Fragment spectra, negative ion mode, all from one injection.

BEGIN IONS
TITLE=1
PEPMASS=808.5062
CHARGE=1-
808.5010 2 precursor
740.5186 41 C41H75NO8P- loss of CHNaO2
478.2896 5 C23H45NO7P-
303.2328 1
281.2469 36 C18H33O2-
279.2307 100 C18H31O2-
279.2024 1
140.0107 2
121.8330 1
END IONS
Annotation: The ion is C42H76NNaO10P-. Likely class: Glycerophospholipids. Another ion of the same compound would help confirm this. Estimated probability 0.92. It comes off at 9.6 min. Collision energy 25.

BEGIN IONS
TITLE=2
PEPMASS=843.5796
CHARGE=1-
736.1898 3
715.5723 17 C40H80N2O6P-
554.4454 3
306.2479 3
305.2456 6 C20H33O2-
275.9485 3
269.2466 4
197.2031 3
112.9838 100 C2H2NaO4-
END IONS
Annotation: The ion is C43H85N2NaO10P-. Another ion of the same compound would help confirm this. Estimated probability 0.93. It comes off at 10.1 min. Collision energy 25.

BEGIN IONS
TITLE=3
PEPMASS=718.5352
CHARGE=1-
718.5349 26 precursor
690.9255 3
663.4303 3
480.3054 6 C23H47NO7P-
283.2622 49 C18H35O2-
255.2311 100 C16H31O2-
242.9397 3
126.9034 15
END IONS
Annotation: The ion is C39H77NO8P-. Likely class: Glycerophospholipids. Estimated probability 1.00. It comes off at 11.6 min. Collision energy 25.

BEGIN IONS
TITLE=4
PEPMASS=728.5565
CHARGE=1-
728.5568 24 precursor
494.0126 2
466.3262 9 C23H49NO6P-
404.3771 2
281.2452 3
279.2309 100 C18H31O2-
279.2025 2
251.2729 2
END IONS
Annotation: Likely formula C41H80NO7P ([M-H]-, ion C41H79NO7P-). Likely class: Glycerophospholipids. Estimated probability 0.99. It comes off at 11.5 min. Collision energy 25.

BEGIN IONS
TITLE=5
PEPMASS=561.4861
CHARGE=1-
561.4841 100 precursor
543.4744 7 C36H63O3- loss of H2O
499.4855 5 C35H63O- loss of CH2O3
487.8846 3
315.9797 3
134.1772 3
END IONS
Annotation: The ion is C36H65O4-. Likely class: Fatty Acyls. Estimated probability 0.96. It comes off at 9.9 min. Collision energy 25.
Possible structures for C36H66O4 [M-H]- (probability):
  CCCCCCCCC1C(CCCCCC)C=CC(CCCCCCCC(=O)O)C1CCCCCCCC(=O)O, p=11%
  CCCCCCCCC1C(CCCCCCCC(=O)O)C=CC(CCCCCC)C1CCCCCCCC(=O)O, p=3%
  not listed, p=86%

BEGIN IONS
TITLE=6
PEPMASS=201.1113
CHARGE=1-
201.1113 100 precursor
190.9646 2
183.1008 17 C10H15O3- loss of H2O
183.0644 5
158.8914 10
157.0851 16 C8H13O3- loss of C2H4O
155.1048 2
143.9061 2
139.1110 33 C9H15O- loss of CH2O3
139.0747 6 C8H11O2- loss of C2H6O2
133.0490 5 C5H9O4- loss of C5H8
112.9381 5
97.0277 4
89.0228 3 C3H5O3-
87.0070 4
75.0066 3
END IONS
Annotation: The ion is C10H17O4-. Likely class: Fatty Acyls. Estimated probability 0.92. It comes off at 10.5 min. Collision energy 25.

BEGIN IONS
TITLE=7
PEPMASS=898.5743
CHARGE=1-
770.5649 2
283.2626 1
279.2315 3
112.9838 100 C2H2NaO4-
END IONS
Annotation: The ion is C46H86NNaO12P-. Another ion of the same compound would help confirm this. Estimated probability 0.96. It comes off at 10.4 min. Collision energy 25.

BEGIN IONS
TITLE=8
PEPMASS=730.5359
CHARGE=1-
730.5397 28 precursor
405.9684 6
352.8690 7
295.2610 21 C19H35O2-
283.2626 7 C18H35O2-
281.2470 100 C18H33O2-
275.7670 6
269.2461 30 C17H33O2-
267.2308 20 C17H31O2-
END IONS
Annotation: Likely formula C40H78NO8P ([M-H]-, ion C40H77NO8P-). Likely class: Glycerophospholipids. Estimated probability 0.98. It comes off at 11.1 min. Collision energy 25.

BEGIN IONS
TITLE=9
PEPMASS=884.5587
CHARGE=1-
586.7331 3
504.1748 4
112.9838 100 C2H2NaO4-
96.9584 26
END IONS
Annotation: The ion is C45H84NNaO12P-. Another ion of the same compound would help confirm this. Estimated probability 0.95. It comes off at 9.8 min. Collision energy 25.

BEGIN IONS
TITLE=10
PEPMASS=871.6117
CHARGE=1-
811.5986 4
743.5994 16
663.8979 3
401.8422 3
317.9596 2
306.2501 4
305.2463 10 C20H33O2-
297.2768 4 C19H37O2-
197.8468 2
190.7954 2
112.9838 100 C2H2NaO4-
END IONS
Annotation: The ion is C45H89N2NaO10P-. Another ion of the same compound would help confirm this. Estimated probability 0.95. It comes off at 11.3 min. Collision energy 25.

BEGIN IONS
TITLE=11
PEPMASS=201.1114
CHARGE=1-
201.1113 100 precursor
183.1006 16 C10H15O3- loss of H2O
183.0639 6
158.8911 25
157.0851 11 C8H13O3- loss of C2H4O
156.9285 3
144.9029 3
143.1064 3 C8H15O2- loss of C2H2O2
139.1110 30 C9H15O- loss of CH2O3
139.0747 7 C8H11O2- loss of C2H6O2
135.1285 2
129.0538 3 C6H9O3- loss of C4H8O
112.9381 11
111.0800 3 C7H11O- loss of C3H6O3
99.0071 3 C4H3O3-
97.0281 3 C5H5O2-
83.0485 3
END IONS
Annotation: The ion is C10H17O4-. Likely class: Fatty Acyls. Estimated probability 0.92. It comes off at 15.8 min. Collision energy 25.

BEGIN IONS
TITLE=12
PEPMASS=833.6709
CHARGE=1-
773.6497 100 C44H90N2O6P- loss of C2H4O2
383.7708 2
354.0637 2
245.1213 1
230.8224 2
168.0412 11 C4H11NO4P-
127.8880 2
85.9607 4
78.9574 2
END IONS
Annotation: Level 3: SM 40:0;O2 | C45H93N2O6P | [M+HCOO]-. It comes off at 12.9 min. Collision energy 25.

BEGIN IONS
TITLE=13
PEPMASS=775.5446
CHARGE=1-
775.5433 100 precursor
715.5725 40
419.2538 6 C21H40O6P-
309.2781 48 C20H37O2-
283.2617 34 C18H35O2-
281.2466 95 C18H33O2-
255.2309 15 C16H31O2-
205.1585 4 C14H21O-
173.0207 4 C3H10O6P-
168.0417 7
152.9935 8
END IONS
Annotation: Fragments are those of a phosphatidylglycerol (or its isomer BMP). Mass fits PG 36:1, C42H81O10P, as [M-H]-. It comes off at 10.3 min. Collision energy 25.

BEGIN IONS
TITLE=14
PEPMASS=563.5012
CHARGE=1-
563.5010 100 precursor
545.4901 8 C36H65O3- loss of H2O
501.4987 5 C35H65O- loss of CH2O3
267.1422 2
END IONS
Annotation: The ion is C36H67O4-. Likely class: Fatty Acyls. Estimated probability 0.99. It comes off at 11.0 min. Collision energy 25.

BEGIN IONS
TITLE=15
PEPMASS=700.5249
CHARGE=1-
700.5242 30 precursor
629.3137 1
571.6716 1
547.8773 1
462.2932 2
439.1721 1
436.2804 9 C21H43NO6P-
418.2697 3
281.2832 2
281.2465 100 C18H33O2-
255.2310 16 C16H31O2-
253.2144 3
203.9290 2
168.0312 2
110.9216 2
106.0414 1
85.8720 2
END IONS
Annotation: The ion is C39H75NO7P-. Likely class: Glycerophospholipids. Estimated probability 1.00. It comes off at 11.1 min. Collision energy 25.

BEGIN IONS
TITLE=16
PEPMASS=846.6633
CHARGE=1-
800.6544 100 C46H90NO9- loss of CH2O2
778.5698 17
638.6064 45
438.9886 8
394.3662 36 C25H48NO2-
339.3235 13 C22H43O2-
303.2308 27 C20H31O2-
247.1138 8
233.1467 8
179.0546 20 C6H11O6-
144.8940 8
143.0328 10
131.0344 8 C5H7O4-
126.9040 9
119.0335 30 C4H7O4-
113.0221 17
101.0225 35
89.0227 38 C3H5O3-
87.1019 7
END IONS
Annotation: Likely formula C46H91NO9 ([M+HCOO]-, ion C47H92NO11-). Likely class: Fatty Acyls. Estimated probability 0.91. It comes off at 12.3 min. Collision energy 25.

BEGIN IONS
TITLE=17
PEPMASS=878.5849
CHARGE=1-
832.5062 10
818.5654 71 C47H81NO8P- loss of C2H4O2
560.5817 5
546.2679 9
532.3364 8 C27H51NO7P-
519.7003 5
500.2668 6
480.3062 11 C23H47NO7P-
355.2617 100 C24H35O2-
329.2440 10
311.2724 10 C23H35-
307.2621 18 C20H35O2-
303.2305 72 C20H31O2-
298.8982 5
255.2308 52 C16H31O2-
168.0412 10 C4H11NO4P-
END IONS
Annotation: Fragments are those of a phosphatidylcholine. Mass fits PC 40:6, C48H84NO8P, as [M+HCOO]-. It comes off at 9.4 min. Collision energy 25.

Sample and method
Species: Mus musculus
Acquired on: Thermo Q Exactive Plus Orbitrap
Study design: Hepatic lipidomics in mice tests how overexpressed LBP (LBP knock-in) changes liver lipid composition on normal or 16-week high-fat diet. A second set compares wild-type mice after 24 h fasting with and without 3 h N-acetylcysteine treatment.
Time: 16 weeks
Material: liver
Treatment: high-fat diet
Genotype: wild type
Method: negative mode, reversed phase C18
Study: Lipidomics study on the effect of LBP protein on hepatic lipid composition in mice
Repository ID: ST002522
